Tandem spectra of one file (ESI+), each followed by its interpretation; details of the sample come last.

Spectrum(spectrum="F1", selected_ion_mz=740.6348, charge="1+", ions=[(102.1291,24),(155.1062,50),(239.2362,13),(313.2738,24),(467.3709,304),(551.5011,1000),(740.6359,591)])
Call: Assigned ions: 551.5011 C35H67O4+, 467.3709 C28H51O5+, 155.1062 C9H15O2+. Likely formula C44H82O7 ([M+NH4]+, ion C44H86NO7+). Likely class: Glycerolipids. Estimated probability 0.97. RT 517 s.
Ranked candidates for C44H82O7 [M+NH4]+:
CCCCCCCCCCCCCCCC(=O)OCC(COC(=O)CCCCCCCCCCCCCCC)OC(=O)CC(C)C(C)C(C)C=O, p=0.12
not listed, p=0.88

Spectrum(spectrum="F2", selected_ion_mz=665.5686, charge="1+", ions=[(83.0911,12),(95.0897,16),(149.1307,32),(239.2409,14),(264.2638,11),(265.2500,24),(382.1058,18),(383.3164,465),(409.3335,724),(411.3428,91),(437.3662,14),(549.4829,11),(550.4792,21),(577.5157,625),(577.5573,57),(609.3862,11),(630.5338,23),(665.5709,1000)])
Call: Peaks explained: 577.5573 C38H73O3+, 577.5157 C37H69O4+, 409.3335 C25H45O4+, 383.3164 C23H43O4+. Likely formula C41H76O6 ([M+H]+, ion C41H77O6+). Likely class: Glycerolipids. Estimated probability 0.98. RT 525 s.

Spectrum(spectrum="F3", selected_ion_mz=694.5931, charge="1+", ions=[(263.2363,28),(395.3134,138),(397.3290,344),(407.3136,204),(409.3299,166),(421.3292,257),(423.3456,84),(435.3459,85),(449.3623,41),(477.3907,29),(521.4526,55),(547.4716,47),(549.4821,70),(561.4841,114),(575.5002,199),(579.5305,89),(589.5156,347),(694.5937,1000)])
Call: Fragments: 589.5156 C38H69O4+, 575.5002 C37H67O4+, 421.3292 C26H45O4+, 409.3299 C25H45O4+, 407.3136 C25H43O4+, 397.3290 C24H45O4+. Lipid: TG 39:2 (C42H76O6, [M+NH4]+). RT 517 s.

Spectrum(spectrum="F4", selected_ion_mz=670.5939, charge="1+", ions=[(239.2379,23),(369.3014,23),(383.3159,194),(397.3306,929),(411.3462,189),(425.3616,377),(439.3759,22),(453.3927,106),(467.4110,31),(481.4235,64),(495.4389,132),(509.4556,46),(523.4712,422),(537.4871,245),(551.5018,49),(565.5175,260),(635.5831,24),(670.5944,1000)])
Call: Assigned ions: 523.4712 C33H63O4+, 425.3616 C26H49O4+, 397.3306 C24H45O4+. [M+NH4]+ of TG 37:0, C40H76O6 (rule-based lipid annotation). RT 530 s.

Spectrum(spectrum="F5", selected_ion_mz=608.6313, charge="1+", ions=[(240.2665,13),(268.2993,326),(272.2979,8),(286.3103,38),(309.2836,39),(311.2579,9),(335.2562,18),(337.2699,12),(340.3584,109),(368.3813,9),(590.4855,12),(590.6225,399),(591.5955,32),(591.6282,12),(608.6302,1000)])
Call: Assigned ions: 590.6225 C40H80NO+, 340.3584 C22H46NO+, 286.3103 C18H40NO+, 268.2993 C18H38N+. Likely formula C40H81NO2 ([M+H]+, ion C40H82NO2+). Likely class: Fatty Acyls. Estimated probability 0.99. RT 530 s.
Ranked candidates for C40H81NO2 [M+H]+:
N-[(2S,3R)-3-hydroxyoctadecan-2-yl]docosanamide, CCCCCCCCCCCCCCCCCCCCCC(=O)NC(C)C(O)CCCCCCCCCCCCCCC, p=0.30
CCCCCCCCCCCCCCCCCCCCCC(=O)NC(CO)CCCCCCCCCCCCCCCC (in silico), p=0.05
not listed, p=0.65

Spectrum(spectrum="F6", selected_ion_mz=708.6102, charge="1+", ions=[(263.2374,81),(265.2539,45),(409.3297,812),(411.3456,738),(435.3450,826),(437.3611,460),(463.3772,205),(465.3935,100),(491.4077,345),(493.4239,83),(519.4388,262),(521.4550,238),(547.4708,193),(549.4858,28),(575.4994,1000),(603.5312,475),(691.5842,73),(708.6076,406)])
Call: Main product ions: 435.3450 C27H47O4+, 411.3456 C25H47O4+, 409.3297 C25H45O4+. triacylglycerol; TG 40:2; C43H78O6; [M+NH4]+. RT 526 s.

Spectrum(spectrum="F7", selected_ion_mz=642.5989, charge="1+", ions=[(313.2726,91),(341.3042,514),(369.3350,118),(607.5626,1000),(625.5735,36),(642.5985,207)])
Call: Assigned ions: 607.5626 C39H75O4+, 341.3042 C21H41O3+. Lipid: DG 18:0_18:0 (C39H76O5, [M+NH4]+). RT 523 s.

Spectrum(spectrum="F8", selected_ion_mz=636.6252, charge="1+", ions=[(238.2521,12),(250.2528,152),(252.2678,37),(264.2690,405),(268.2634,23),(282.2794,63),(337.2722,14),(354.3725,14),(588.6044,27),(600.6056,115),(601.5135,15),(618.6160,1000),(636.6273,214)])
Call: Peaks explained: 618.6160 C41H80NO2+, 600.6056 C41H78NO+, 282.2794 C18H36NO+, 264.2690 C18H34N+, 250.2528 C17H32N+. Lipid: Cer 41:1;O2 (C41H81NO3, [M+H]+). RT 515 s.

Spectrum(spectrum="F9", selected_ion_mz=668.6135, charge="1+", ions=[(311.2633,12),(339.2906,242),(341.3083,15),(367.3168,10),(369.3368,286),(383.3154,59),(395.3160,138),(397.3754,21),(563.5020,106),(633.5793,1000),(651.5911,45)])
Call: Assigned ions: 651.5911 C41H79O5+, 633.5793 C41H77O4+, 383.3154 C23H43O4+, 369.3368 C23H45O3+, 339.2906 C21H39O3+. Lipid: DG 18:1_20:0 (C41H78O5, [M+NH4]+). RT 528 s.

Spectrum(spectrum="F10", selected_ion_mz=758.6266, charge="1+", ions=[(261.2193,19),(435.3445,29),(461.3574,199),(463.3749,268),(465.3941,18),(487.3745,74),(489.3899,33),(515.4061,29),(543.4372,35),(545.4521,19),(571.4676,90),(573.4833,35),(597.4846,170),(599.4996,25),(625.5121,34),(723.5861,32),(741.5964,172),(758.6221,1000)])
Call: Fragments: 597.4846 C39H65O4+, 465.3941 C29H53O4+, 435.3445 C27H47O4+. triacylglycerol; TG 44:5; C47H80O6; [M+NH4]+. RT 520 s.

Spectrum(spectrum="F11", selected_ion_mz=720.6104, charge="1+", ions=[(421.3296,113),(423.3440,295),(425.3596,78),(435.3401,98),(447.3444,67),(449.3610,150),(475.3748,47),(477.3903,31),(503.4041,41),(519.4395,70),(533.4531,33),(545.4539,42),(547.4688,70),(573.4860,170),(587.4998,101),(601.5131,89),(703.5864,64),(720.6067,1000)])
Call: Fragments: 573.4860 C37H65O4+, 519.4395 C33H59O4+, 449.3610 C28H49O4+, 421.3296 C26H45O4+. triacylglycerol; TG 41:3; C44H78O6; [M+NH4]+. RT 520 s.

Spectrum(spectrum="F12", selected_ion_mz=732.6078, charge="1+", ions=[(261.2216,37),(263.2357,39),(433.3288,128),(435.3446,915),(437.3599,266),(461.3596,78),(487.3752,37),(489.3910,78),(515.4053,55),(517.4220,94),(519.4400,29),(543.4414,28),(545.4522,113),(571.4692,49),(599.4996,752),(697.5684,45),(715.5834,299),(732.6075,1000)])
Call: [M+NH4]+ of TG 42:4, C45H78O6 (rule-based lipid annotation). RT 512 s.

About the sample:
Source: Homo sapiens
This injection: treatment: vehicle control (untreated); material: white adipose tissue; method: positive ion mode
Data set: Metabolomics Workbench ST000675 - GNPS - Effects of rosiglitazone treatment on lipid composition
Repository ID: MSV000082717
